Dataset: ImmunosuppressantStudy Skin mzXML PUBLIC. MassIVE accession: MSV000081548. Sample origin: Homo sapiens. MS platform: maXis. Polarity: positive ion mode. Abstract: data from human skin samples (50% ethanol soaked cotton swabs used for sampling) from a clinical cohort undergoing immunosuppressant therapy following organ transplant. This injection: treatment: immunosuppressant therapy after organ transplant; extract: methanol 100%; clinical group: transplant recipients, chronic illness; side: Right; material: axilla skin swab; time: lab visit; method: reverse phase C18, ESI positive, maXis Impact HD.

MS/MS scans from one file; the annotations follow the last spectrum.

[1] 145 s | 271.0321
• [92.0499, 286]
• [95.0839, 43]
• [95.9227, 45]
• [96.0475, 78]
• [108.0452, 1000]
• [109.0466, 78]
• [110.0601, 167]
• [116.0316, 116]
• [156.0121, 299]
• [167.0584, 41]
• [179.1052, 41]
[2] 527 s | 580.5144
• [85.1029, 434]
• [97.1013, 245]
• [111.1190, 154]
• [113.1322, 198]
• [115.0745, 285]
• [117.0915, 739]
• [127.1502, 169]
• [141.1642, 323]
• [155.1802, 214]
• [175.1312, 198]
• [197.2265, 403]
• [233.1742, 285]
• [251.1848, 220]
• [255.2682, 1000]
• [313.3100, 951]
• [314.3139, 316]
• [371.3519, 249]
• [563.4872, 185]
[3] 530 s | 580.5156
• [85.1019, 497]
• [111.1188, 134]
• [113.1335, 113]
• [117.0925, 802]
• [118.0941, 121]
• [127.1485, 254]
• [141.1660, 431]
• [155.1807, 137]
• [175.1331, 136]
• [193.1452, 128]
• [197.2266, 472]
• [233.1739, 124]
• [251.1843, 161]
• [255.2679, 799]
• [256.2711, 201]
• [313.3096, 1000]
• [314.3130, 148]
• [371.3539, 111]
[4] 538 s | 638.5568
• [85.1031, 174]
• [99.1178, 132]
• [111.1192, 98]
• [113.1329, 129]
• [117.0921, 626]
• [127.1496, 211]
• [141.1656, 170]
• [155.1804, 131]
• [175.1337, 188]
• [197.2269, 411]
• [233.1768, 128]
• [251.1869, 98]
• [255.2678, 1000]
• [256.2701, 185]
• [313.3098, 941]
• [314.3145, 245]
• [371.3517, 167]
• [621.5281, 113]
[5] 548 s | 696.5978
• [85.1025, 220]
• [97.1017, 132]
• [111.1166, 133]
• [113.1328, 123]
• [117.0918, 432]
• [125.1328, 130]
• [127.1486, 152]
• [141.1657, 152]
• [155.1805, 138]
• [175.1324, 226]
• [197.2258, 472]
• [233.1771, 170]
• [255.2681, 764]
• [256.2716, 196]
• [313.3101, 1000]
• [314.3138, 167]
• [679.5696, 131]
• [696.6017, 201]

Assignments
1 (271.0321): Level 3: C9H10N4O2S2 | [M+H]+ | sulfamethizole or isomer | Cc1nnc(NS(=O)(=O)c2ccc(N)cc2)s1.
Peak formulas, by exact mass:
- 92.0499: C6H6N+
- 108.0452: C6H6NO+
- 110.0601: C6H8NO+
- 156.0121: C6H6NO2S+
2 (580.5144): Ion C32H70NO7+, likely [M+NH4]+ of C32H66O7; structure open. Likely class: Organooxygen compounds.
Peak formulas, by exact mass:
- 97.1013: C7H13+
- 113.1322: C8H17+
- 115.0745: C6H11O2+
- 117.0915: C6H13O2+
- 141.1642: C10H21+
- 155.1802: C11H23+
- 197.2265: C14H29+
- 233.1742: C12H25O4+
- 251.1848: C12H27O5+
- 255.2682: C17H35O+
- 313.3100: C20H41O2+
- 563.4872: C32H67O7+
Ranked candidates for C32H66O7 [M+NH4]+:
- CCCCCCCCCCCCCCOCC(C)OCC(C)OCC(C)OCC(C)OCC(C)OCC(C)O (in silico), p=22%
- something else, p=78%
3 (580.5156): Ion C32H70NO7+, likely [M+NH4]+ of C32H66O7; structure open. Likely class: Organooxygen compounds.
Peak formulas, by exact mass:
- 85.1019: C6H13+
- 113.1335: C8H17+
- 127.1485: C9H19+
- 175.1331: C9H19O3+
- 193.1452: C12H19NO+•
- 197.2266: C14H29+
- 233.1739: C12H25O4+
- 251.1843: C12H27O5+
- 255.2679: C17H35O+
- 313.3096: C20H41O2+
Ranked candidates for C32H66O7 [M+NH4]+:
- CCCCCCCCCCCCCCOCC(C)OCC(C)OCC(C)OCC(C)OCC(C)OCC(C)O (in silico), p=22%
- something else, p=78%
4 (638.5568): Ion C35H76NO8+, likely [M+NH4]+ of C35H72O8; structure open. Likely class: Organooxygen compounds.
Peak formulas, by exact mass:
- 99.1178: C7H15+
- 113.1329: C8H17+
- 117.0921: C6H13O2+
- 155.1804: C11H23+
- 175.1337: C9H19O3+
- 197.2269: C14H29+
- 233.1768: C15H23NO+•
- 251.1869: C12H27O5+
- 255.2678: C17H35O+
- 313.3098: C20H41O2+
- 621.5281: C35H73O8+
Ranked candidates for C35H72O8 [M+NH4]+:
- CCCCCCCCCCCCCCOCC(C)OCC(C)OCC(C)OCC(C)OCC(C)OCC(C)OCC(C)O (in silico), p=17%
- something else, p=83%
5 (696.5978): Ion C38H82NO9+, likely [M+NH4]+ of C38H78O9; structure open. Likely class: Organooxygen compounds.
Peak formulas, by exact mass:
- 97.1017: C7H13+
- 111.1166: C8H15+
- 113.1328: C8H17+
- 117.0918: C6H13O2+
- 125.1328: C9H17+
- 127.1486: C9H19+
- 155.1805: C11H23+
- 175.1324: C9H19O3+
- 197.2258: C14H29+
- 233.1771: C15H23NO+•
- 255.2681: C17H35O+
- 313.3101: C20H41O2+
- 679.5696: C38H79O9+
- 696.6017: C38H82NO9+ precursor
Ranked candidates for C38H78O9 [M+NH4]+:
- CCCCCCCCCCCCCCOCC(C)OCC(C)OCC(C)OCC(C)OCC(C)OCC(C)OCC(C)OCC(C)O (in silico), p=21%
- something else, p=79%
